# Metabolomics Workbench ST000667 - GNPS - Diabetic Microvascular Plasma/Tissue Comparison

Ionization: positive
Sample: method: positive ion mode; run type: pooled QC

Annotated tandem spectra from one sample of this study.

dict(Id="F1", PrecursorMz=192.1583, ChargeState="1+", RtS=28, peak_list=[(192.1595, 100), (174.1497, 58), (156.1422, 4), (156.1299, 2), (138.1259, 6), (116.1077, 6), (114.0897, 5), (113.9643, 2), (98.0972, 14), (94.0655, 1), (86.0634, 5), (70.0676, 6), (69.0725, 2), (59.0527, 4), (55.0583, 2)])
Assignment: Triisopropanolamine, C9H21NO3, [M+H]+, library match (level 2). SMILES CC(O)CN(CC(C)O)CC(C)O Isomers are not excluded.
Peak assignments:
  98.0972 = C6H12N+ (loss of C3H10O3)
  116.1077 = C6H14NO+ (loss of C3H8O2)
  174.1497 = C9H20NO2+ (loss of H2O)
  192.1595 = precursor

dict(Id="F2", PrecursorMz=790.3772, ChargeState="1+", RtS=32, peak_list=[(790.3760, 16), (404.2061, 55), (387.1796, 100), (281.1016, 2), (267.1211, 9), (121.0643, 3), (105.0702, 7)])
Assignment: Composition C44H56NO12+; not identified further. This ion alone may not settle the call.
Peak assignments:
  105.0702 = C8H9+
  387.1796 = C22H27O6+
  404.2061 = C22H30NO6+
  790.3760 = precursor

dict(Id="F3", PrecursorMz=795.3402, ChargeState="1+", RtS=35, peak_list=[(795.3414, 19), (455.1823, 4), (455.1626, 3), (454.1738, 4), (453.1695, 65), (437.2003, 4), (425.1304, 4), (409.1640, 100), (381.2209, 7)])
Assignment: Composition C44H52NaO12+; not identified further.
Peak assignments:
  455.1823 = C27H28NaO5+
  795.3414 = precursor

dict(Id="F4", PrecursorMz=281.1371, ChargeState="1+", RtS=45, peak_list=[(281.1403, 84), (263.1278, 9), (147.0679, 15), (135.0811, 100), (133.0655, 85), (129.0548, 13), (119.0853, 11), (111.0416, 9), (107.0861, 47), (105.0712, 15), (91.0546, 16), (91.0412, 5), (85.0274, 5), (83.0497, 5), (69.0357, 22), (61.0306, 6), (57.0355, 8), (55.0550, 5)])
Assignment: Composition C15H21O5+; not identified further.
Peak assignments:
  55.0550 = C4H7+
  83.0497 = C5H7O+
  91.0546 = C7H7+
  107.0861 = C8H11+
  119.0853 = C9H11+
  129.0548 = C6H9O3+
  133.0655 = C9H9O+
  135.0811 = C9H11O+
  263.1278 = C15H19O4+ (loss of H2O)
  281.1403 = precursor

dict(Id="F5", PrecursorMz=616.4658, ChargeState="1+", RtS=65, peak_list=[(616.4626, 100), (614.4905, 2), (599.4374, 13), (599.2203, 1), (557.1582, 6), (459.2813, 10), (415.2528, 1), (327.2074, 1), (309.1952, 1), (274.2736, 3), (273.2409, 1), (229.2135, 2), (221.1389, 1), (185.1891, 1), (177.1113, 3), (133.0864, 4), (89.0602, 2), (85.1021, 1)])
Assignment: Composition C30H66NO11+; not identified further. Likely class: Organooxygen compounds.
Peak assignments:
  85.1021 = C6H13+
  89.0602 = C4H9O2+
  133.0864 = C6H13O3+
  221.1389 = C10H21O5+
  274.2736 = C16H36NO2+
  415.2528 = C18H39O10+
  459.2813 = C20H43O11+
  599.4374 = C30H63O11+ (loss of NH3)
  616.4626 = precursor

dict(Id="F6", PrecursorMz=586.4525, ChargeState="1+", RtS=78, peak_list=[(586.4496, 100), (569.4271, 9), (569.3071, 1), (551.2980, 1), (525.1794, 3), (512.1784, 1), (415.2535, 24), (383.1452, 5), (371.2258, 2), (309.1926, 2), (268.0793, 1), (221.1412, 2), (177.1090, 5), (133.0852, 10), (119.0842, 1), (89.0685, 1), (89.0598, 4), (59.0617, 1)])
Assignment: C29H64NO10+; most likely C29H60O10 as [M+NH4]+. No structure assigned. Likely class: Organooxygen compounds.
Possible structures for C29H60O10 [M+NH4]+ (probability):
  CCCCCCCCCCCOCCOCCOCCOCCOCCOCCOCCOCCOCCO, p=24%
  CCCCCCCCCC(C)OCCOCCOCCOCCOCCOCCOCCOCCOCCO (in silico), p=5%
  other, p=71%
Peak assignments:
  89.0598 = C4H9O2+
  133.0852 = C6H13O3+
  309.1926 = C14H29O7+
  415.2535 = C18H39O10+
  569.4271 = C29H61O10+ (loss of NH3)
  586.4496 = precursor

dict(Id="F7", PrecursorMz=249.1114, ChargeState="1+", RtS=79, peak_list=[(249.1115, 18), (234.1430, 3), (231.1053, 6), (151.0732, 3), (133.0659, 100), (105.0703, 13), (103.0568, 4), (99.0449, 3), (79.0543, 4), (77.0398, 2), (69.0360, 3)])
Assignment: Composition C14H17O4+; not identified further.
Peak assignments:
  79.0543 = C6H7+
  105.0703 = C8H9+
  133.0659 = C9H9O+
  249.1115 = precursor

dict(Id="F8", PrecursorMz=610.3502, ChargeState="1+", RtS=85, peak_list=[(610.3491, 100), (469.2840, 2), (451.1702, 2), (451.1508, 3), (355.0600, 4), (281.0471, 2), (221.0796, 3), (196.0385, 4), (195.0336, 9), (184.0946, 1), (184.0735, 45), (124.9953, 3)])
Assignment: Lipid: PC 24:6 (C32H52NO8P, [M+H]+).
Peak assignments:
  184.0735 = C5H15NO4P+
  355.0600 = C15H16O8P+
  610.3491 = precursor

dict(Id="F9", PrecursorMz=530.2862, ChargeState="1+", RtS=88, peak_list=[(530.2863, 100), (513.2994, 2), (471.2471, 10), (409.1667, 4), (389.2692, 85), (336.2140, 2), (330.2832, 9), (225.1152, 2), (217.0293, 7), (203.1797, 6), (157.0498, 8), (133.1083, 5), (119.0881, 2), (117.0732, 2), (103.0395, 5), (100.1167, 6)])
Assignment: Composition C26H45NO8P+; not identified further. Likely class: Glycerophospholipids.
Peak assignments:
  103.0395 = C4H7O3+
  157.0498 = C7H9O4+
  203.1797 = C15H23+
  389.2692 = C24H37O4+
  530.2863 = precursor

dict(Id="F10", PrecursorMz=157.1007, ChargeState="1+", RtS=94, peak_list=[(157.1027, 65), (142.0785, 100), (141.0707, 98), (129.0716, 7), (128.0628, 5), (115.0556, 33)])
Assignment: Composition C12H13+; not identified further.
Peak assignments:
  141.0707 = C11H9+ (loss of CH4)
  142.0785 = C11H10+•
  157.1027 = precursor

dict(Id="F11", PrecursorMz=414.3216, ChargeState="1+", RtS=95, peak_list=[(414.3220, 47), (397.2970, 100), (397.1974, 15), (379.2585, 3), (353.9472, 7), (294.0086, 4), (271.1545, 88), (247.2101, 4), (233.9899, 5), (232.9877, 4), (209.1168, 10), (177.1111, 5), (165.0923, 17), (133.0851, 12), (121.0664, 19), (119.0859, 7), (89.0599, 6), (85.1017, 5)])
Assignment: C23H44NO5+; most likely C23H40O5 as [M+NH4]+. No structure assigned.
Possible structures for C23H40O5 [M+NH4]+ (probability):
  CCCCCCC(C)(C)c1ccc(OCCOCCOCCOCCO)cc1, p=30%
  other, p=70%
Peak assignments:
  85.1017 = C6H13+
  119.0859 = C9H11+
  165.0923 = C10H13O2+
  209.1168 = C12H17O3+
  271.1545 = C14H23O5+
  397.2970 = C23H41O5+ (loss of NH3)
  414.3220 = precursor

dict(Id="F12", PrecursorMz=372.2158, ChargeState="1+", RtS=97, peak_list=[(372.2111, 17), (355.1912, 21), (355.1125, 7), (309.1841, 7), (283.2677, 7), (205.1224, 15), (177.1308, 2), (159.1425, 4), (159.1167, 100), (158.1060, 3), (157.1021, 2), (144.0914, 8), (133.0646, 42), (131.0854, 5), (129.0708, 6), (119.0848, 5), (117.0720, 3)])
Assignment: C22H30NO4+; most likely C22H26O4 as [M+NH4]+. No structure assigned.
Peak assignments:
  119.0848 = C9H11+
  129.0708 = C10H9+
  131.0854 = C10H11+
  133.0646 = C9H9O+
  159.1167 = C12H15+
  205.1224 = C13H17O2+
  309.1841 = C21H25O2+ (loss of CH5NO2)
  355.1912 = C22H27O4+ (loss of NH3)
